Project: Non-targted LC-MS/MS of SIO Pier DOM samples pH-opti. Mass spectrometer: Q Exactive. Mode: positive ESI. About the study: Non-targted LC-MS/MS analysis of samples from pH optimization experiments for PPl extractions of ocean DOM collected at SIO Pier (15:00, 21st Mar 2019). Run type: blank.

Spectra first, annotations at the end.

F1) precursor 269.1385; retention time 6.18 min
97.065  11 "C6H9O+"
107.085  15 "C8H11+"
109.065  16 "C7H9O+"
111.080  18 "C7H11O+"
113.060  11 "C6H9O2+"
121.101  10 "C9H13+"
123.080  55
127.075  16 "C7H11O2+"
139.075  20 "C8H11O2+"
153.055  16 "C8H9O3+"
153.091  11 "C9H13O2+"
163.112  10 "C11H15O+"
167.070  52 "C9H11O3+"
185.081  10 "C9H13O4+"
191.106  12 "C12H15O2+"
195.065  49 "C10H11O4+"
197.081  11 "C10H13O4+"
205.122  18 "C13H17O2+"
223.133  37 "C13H19O3+"
233.117  12 "C14H17O3+"
251.128  74 "C14H19O4+"
269.138  100 "C14H21O5+ precursor"
F2) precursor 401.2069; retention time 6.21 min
100.039  3 "C4H6NO2+"
107.049  1
135.080  13 "C9H11O+"
145.064  1
145.101  2
147.080  3 "C10H11O+"
155.085  1
161.096  11 "C11H13O+"
173.096  24 "C12H13O+"
190.122  1
191.106  1
208.133  1
234.112  50 "C13H16NO3+"
383.195  1
401.207  100 "C22H29N2O5+ precursor"
F3) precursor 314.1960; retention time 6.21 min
97.065  2
109.065  2
123.081  3
127.075  4
139.075  2
149.059  3
167.070  11 "C9H11O3+"
197.080  2
205.122  4
207.137  3
219.102  2
223.132  8 "C13H19O3+"
233.118  2
237.112  3
251.128  24 "C14H19O4+"
251.163  3
255.122  4
261.148  3
269.138  100 "C14H21O5+"
273.109  5
297.133  2
314.196  3 "C16H28NO5+ precursor"
F4) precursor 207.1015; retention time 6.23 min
91.054  1 "C7H7+"
93.070  3 "C7H9+"
95.049  1 "C6H7O+"
105.070  2
107.085  7 "C8H11+"
109.101  1 "C8H13+"
119.086  3 "C9H11+"
121.065  1
123.044  4 "C7H7O2+"
123.080  1
123.117  2 "C9H15+"
133.101  13 "C10H13+"
135.080  1 "C9H11O+"
135.117  5 "C10H15+"
137.096  3 "C9H13O+"
143.085  1
151.039  5
151.112  6 "C10H15O+"
161.096  11 "C11H13O+"
163.112  3
179.107  5 "C11H15O2+"
207.101  100 "C12H15O3+ precursor"
F5) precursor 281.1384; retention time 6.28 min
107.085  17 "C8H11+"
109.065  11 "C7H9O+"
109.101  12 "C8H13+"
111.044  50 "C6H7O2+"
111.080  15 "C7H11O+"
123.080  100
135.080  19 "C9H11O+"
137.059  15 "C8H9O2+"
151.075  16 "C9H11O2+"
153.091  17 "C9H13O2+"
175.112  42 "C12H15O+"
177.127  16 "C12H17O+"
179.107  11 "C11H15O2+"
193.122  26 "C12H17O2+"
195.101  11 "C11H15O3+"
203.106  15 "C13H15O2+"
221.117  38 "C13H17O3+"
223.096  33 "C12H15O4+"
239.127  37 "C13H19O4+"
263.127  26 "C15H19O4+"
263.164  20
281.137  61 "C15H21O5+ precursor"
F6) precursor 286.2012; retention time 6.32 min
101.060  33 "C5H9O2+"
107.086  10 "C8H11+"
109.065  11 "C7H9O+"
111.044  16 "C6H7O2+"
113.060  52 "C6H9O2+"
121.101  12 "C9H13+"
123.080  75
123.117  11 "C9H15+"
149.096  10 "C10H13O+"
153.054  100 "C8H9O3+"
163.111  11
165.091  23
169.122  20 "C10H17O2+"
191.107  13 "C12H15O2+"
209.117  22 "C12H17O3+"
211.096  45
223.132  11 "C13H19O3+"
233.117  10
251.128  26
251.164  15 "C15H23O3+"
269.138  90
286.202  23 "C15H28NO4+ precursor"
F7) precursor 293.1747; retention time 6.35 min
93.070  4
95.085  4
109.065  4 "C7H9O+"
109.101  5 "C8H13+"
111.080  30 "C7H11O+"
119.085  4
123.044  3
123.080  14
137.096  10 "C9H13O+"
147.080  3
165.091  58 "C10H13O2+"
171.116  3
189.127  3
213.127  3
215.143  11 "C15H19O+"
217.122  6 "C14H17O2+"
229.159  4
233.153  68 "C15H21O2+"
247.169  6 "C16H23O2+"
257.153  21 "C17H21O2+"
275.164  100 "C17H23O3+"
293.174  17 "C17H25O4+ precursor"
F8) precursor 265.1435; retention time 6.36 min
85.065  4 "C5H9O+"
93.070  5 "C7H9+"
95.085  5 "C7H11+"
101.060  100 "C5H9O2+"
109.101  6 "C8H13+"
113.060  5 "C6H9O2+"
119.086  6 "C9H11+"
123.044  3
123.080  16
137.096  11 "C9H13O+"
147.080  4
153.091  10 "C9H13O2+"
159.117  5 "C12H15+"
165.091  72 "C10H13O2+"
177.127  4
187.075  6 "C12H11O2+"
205.123  10 "C13H17O2+"
223.133  65 "C13H19O3+"
229.086  9
247.096  21
247.133  5 "C15H19O3+"
265.143  35 "C15H21O4+ precursor"

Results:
F1 (269.1385): The ion is C14H21O5+.
F2 (401.2069): Likely formula C22H28N2O5 ([M+H]+, ion C22H29N2O5+).
Ranked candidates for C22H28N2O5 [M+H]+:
0.20 CC(Cc1ccc(OCC2CNC(=O)O2)cc1)NCC(O)COc1ccccc1 (in silico)
0.80 none of these
F3 (314.1960): The ion is C16H28NO5+.
F4 (207.1015): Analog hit: 2-(hydroxymethyl)benzoic acid | O=C(O)c1ccccc1CO | [M+H]+ | delta +54.0470 | +C4H6. Ion C12H15O3+, neutral C12H14O3. Treat the relationship as a lead only.
F5 (281.1384): Likely formula C15H20O5 ([M+H]+, ion C15H21O5+).
Ranked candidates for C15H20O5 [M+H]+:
0.19 Phaseic acid, CC(C=CC1(O)C2(C)COC1(C)CC(=O)C2)=CC(=O)O
0.81 none of these
F6 (286.2012): Likely formula C15H24O4 ([M+NH4]+, ion C15H28NO4+).
F7 (293.1747): Likely formula C17H24O4 ([M+H]+, ion C17H25O4+).
F8 (265.1435): The ion is C15H21O4+.
